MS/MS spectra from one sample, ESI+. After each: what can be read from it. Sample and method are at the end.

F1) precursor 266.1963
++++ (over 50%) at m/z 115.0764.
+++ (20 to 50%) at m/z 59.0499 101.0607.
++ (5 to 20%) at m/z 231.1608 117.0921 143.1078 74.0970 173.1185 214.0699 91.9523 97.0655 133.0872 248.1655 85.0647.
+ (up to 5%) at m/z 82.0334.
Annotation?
Likely formula C12H24O5 ([M+NH4]+, ion C12H28NO5+). tR 1.5 min.
Peak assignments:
m/z 231.1608 C12H23O4+ (H2O + NH3 lost)
m/z 173.1185 C9H17O3+ (C3H11NO2 lost)
m/z 143.1078 C8H15O2+
m/z 133.0872 C6H13O3+
m/z 117.0921 C6H13O2+
m/z 115.0764 C6H11O2+
m/z 101.0607 C5H9O2+
m/z 97.0655 C6H9O+
m/z 85.0647 C5H9O+
m/z 59.0499 C3H7O+

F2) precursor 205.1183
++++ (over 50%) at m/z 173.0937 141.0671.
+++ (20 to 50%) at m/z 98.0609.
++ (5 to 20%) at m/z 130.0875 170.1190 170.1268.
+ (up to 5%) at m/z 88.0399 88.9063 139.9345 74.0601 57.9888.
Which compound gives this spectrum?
The ion is C8H17N2O4+. tR 1.7 min.
Peak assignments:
m/z 173.0937 C7H13N2O3+ (CH4O lost)
m/z 141.0671 C6H9N2O2+ (C2H8O2 lost)
m/z 130.0875 C6H12NO2+ (C2H5NO2 lost)
m/z 98.0609 C5H8NO+

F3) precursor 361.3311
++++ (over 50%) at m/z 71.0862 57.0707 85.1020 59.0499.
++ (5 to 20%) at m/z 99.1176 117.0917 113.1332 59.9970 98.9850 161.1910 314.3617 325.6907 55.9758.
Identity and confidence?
Likely formula C21H44O4 ([M+H]+, ion C21H45O4+). tR 9.9 min.
Candidates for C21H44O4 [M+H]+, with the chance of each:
1-[1-(1-dodecoxypropan-2-yloxy)propan-2-yloxy]propan-2-ol, CCCCCCCCCCCCOCC(C)OCC(C)OCC(C)O 37%
2-[2-(2-dodecoxypropoxy)propoxy]propan-1-ol, CCCCCCCCCCCCOC(C)COC(C)COC(C)CO 8%
not listed 55%
Peak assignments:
m/z 117.0917 C6H13O2+
m/z 113.1332 C8H17+
m/z 99.1176 C7H15+
m/z 85.1020 C6H13+
m/z 71.0862 C5H11+
m/z 59.0499 C3H7O+
m/z 57.0707 C4H9+

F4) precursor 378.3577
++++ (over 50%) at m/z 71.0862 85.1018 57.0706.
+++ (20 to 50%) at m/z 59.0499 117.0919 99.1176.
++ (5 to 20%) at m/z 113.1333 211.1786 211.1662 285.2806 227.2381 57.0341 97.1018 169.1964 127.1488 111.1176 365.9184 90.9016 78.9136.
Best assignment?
Likely formula C21H44O4 ([M+NH4]+, ion C21H48NO4+). Class: Organooxygen compounds. tR 9.9 min.
Candidates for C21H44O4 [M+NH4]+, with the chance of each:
1-[1-(1-dodecoxypropan-2-yloxy)propan-2-yloxy]propan-2-ol, CCCCCCCCCCCCOCC(C)OCC(C)OCC(C)O 53%
2-[2-(2-dodecoxypropoxy)propoxy]propan-1-ol, CCCCCCCCCCCCOC(C)COC(C)COC(C)CO 8%
not listed 39%
Peak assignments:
m/z 285.2806 C18H37O2+ (C3H11NO2 lost)
m/z 169.1964 C12H25+
m/z 127.1488 C9H19+
m/z 117.0919 C6H13O2+
m/z 113.1333 C8H17+
m/z 111.1176 C8H15+
m/z 99.1176 C7H15+
m/z 97.1018 C7H13+
m/z 85.1018 C6H13+
m/z 71.0862 C5H11+
m/z 59.0499 C3H7O+
m/z 57.0706 C4H9+
m/z 57.0341 C3H5O+

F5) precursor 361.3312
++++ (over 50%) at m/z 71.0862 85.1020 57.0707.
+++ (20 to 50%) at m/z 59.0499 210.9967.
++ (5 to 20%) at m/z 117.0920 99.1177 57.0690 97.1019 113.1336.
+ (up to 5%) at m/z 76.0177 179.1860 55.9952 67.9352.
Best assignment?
Likely formula C21H44O4 ([M+H]+, ion C21H45O4+). Class: Organooxygen compounds. tR 10.3 min.
Candidates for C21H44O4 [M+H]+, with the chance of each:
1-[1-(1-dodecoxypropan-2-yloxy)propan-2-yloxy]propan-2-ol, CCCCCCCCCCCCOCC(C)OCC(C)OCC(C)O 35%
2-[2-(2-dodecoxypropoxy)propoxy]propan-1-ol, CCCCCCCCCCCCOC(C)COC(C)COC(C)CO 8%
not listed 57%
Peak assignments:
m/z 117.0920 C6H13O2+
m/z 113.1336 C8H17+
m/z 99.1177 C7H15+
m/z 97.1019 C7H13+
m/z 85.1020 C6H13+
m/z 71.0862 C5H11+
m/z 59.0499 C3H7O+
m/z 57.0707 C4H9+

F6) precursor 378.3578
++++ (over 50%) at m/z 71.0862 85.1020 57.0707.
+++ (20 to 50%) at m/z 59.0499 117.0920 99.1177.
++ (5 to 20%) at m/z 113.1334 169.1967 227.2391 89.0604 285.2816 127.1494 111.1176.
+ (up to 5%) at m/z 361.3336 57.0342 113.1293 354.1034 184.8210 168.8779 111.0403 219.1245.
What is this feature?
Likely formula C21H44O4 ([M+NH4]+, ion C21H48NO4+). tR 10.3 min.
Candidates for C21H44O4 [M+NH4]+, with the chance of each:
1-[1-(1-dodecoxypropan-2-yloxy)propan-2-yloxy]propan-2-ol, CCCCCCCCCCCCOCC(C)OCC(C)OCC(C)O 53%
2-[2-(2-dodecoxypropoxy)propoxy]propan-1-ol, CCCCCCCCCCCCOC(C)COC(C)COC(C)CO 8%
not listed 39%
Peak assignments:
m/z 361.3336 C21H45O4+ (NH3 lost)
m/z 285.2816 C18H37O2+ (C3H11NO2 lost)
m/z 169.1967 C12H25+
m/z 127.1494 C9H19+
m/z 117.0920 C6H13O2+
m/z 113.1334 C8H17+
m/z 111.1176 C8H15+
m/z 99.1177 C7H15+
m/z 85.1020 C6H13+
m/z 71.0862 C5H11+
m/z 59.0499 C3H7O+
m/z 57.0707 C4H9+
m/z 57.0342 C3H5O+

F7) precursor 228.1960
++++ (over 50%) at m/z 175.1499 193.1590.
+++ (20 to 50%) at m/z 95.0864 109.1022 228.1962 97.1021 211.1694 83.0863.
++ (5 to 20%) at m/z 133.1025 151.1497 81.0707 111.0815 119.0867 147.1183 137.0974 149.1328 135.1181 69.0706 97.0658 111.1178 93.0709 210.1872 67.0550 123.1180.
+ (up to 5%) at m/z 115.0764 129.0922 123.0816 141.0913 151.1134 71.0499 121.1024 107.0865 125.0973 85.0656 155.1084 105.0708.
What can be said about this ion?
The ion is C13H26NO2+. Class: Fatty Acyls. tR 10.4 min.
Peak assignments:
m/z 228.1962 C13H26NO2+ precursor
m/z 210.1872 C13H24NO+ (H2O lost)
m/z 175.1499 C13H19+ (2 H2O + NH3 lost)
m/z 151.1497 C11H19+ (C2H7NO2 lost)
m/z 151.1134 C10H15O+ (C3H11NO lost)
m/z 149.1328 C11H17+ (C2H9NO2 lost)
m/z 147.1183 C11H15+ (C2H11NO2 lost)
m/z 135.1181 C10H15+ (C3H11NO2 lost)
m/z 133.1025 C10H13+ (C3H13NO2 lost)
m/z 129.0922 C7H13O2+ (C6H13N lost)
m/z 123.1180 C9H15+
m/z 123.0816 C8H11O+
m/z 121.1024 C9H13+
m/z 119.0867 C9H11+
m/z 115.0764 C6H11O2+
m/z 111.1178 C8H15+
m/z 111.0815 C7H11O+
m/z 109.1022 C8H13+
m/z 107.0865 C8H11+
m/z 97.1021 C7H13+
m/z 97.0658 C6H9O+
m/z 95.0864 C7H11+
m/z 93.0709 C7H9+
m/z 83.0863 C6H11+
m/z 81.0707 C6H9+
m/z 71.0499 C4H7O+
m/z 69.0706 C5H9+
m/z 67.0550 C5H7+

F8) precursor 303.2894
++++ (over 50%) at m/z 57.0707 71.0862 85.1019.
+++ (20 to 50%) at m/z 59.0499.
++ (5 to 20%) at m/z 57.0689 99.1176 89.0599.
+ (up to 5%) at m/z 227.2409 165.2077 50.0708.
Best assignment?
Likely formula C18H38O3 ([M+H]+, ion C18H39O3+). tR 10.4 min.
Candidates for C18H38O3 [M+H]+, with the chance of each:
1-(1-dodecoxypropan-2-yloxy)propan-2-ol, CCCCCCCCCCCCOCC(C)OCC(C)O 27%
2-(2-dodecoxypropoxy)propan-1-ol, CCCCCCCCCCCCOC(C)COC(C)CO 6%
not listed 67%
Peak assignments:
m/z 99.1176 C7H15+
m/z 85.1019 C6H13+
m/z 71.0862 C5H11+
m/z 59.0499 C3H7O+
m/z 57.0707 C4H9+

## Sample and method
Source: Komagataella phaffii
Acquired on: Q Exactive HF
Extract: lipid extract
Method: reverse phase C18 (HSS T3), positive mode, Q Exactive HF
Study: Komagataella phaffii lipids RP 27min
